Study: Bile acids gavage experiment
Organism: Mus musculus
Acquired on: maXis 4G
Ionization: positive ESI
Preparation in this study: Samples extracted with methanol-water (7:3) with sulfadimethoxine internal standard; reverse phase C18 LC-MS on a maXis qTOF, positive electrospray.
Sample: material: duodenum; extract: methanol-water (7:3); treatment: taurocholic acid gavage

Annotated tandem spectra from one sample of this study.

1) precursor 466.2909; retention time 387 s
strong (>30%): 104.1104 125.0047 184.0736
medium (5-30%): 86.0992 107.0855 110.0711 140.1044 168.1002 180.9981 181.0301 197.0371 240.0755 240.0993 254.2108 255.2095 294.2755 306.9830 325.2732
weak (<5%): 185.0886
Composition C22H45NO7P+; not identified further. Estimated probability 0.98.
Peak assignments: 107.0855 C8H11+ | 184.0736 C5H15NO4P+ | 197.0371 C9H10O3P+ | 240.0993 C8H19NO5P+ | 254.2108 C15H28NO2+ | 255.2095 C19H27+ | 325.2732 C20H37O3+

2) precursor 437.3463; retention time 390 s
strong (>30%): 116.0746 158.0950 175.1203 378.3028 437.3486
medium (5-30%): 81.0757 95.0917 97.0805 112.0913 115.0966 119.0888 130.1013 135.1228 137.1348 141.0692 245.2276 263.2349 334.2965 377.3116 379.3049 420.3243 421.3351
Likely formula C24H44N4O3 ([M+H]+, ion C24H45N4O3+). Class: Carboxylic acids and derivatives. Estimated probability 0.95.
Peak assignments: 141.0692 C11H9+ | 245.2276 C18H29+ | 263.2349 C13H31N2O3+ | 378.3028 C23H40NO3+ | 379.3049 C21H39N4O2+ | 420.3243 C24H42N3O3+ | 437.3486 C24H45N4O3+ precursor

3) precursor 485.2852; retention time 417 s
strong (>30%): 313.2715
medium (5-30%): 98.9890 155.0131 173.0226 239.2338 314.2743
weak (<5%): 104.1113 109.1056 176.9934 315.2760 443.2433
Lipid LPG 16:0 (C22H45O9P, [M+H]+), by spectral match.

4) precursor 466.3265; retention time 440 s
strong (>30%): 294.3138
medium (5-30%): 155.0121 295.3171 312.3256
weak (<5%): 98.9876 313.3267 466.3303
Composition C23H49NO6P+; not identified further. Estimated probability 1.00.
Peak assignments: 294.3138 C20H40N+ | 312.3256 C20H42NO+ | 466.3303 C23H49NO6P+ precursor

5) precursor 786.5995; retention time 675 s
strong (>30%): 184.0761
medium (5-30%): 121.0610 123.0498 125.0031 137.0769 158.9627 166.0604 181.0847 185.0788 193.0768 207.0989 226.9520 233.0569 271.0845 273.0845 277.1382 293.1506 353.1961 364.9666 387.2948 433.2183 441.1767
Composition C44H85NO8P+; not identified further. Class: Glycerophospholipids. Estimated probability 0.97.
Peak assignments: 184.0761 C12H10NO+ | 233.0569 C9H14O5P+ | 293.1506 C13H26O5P+
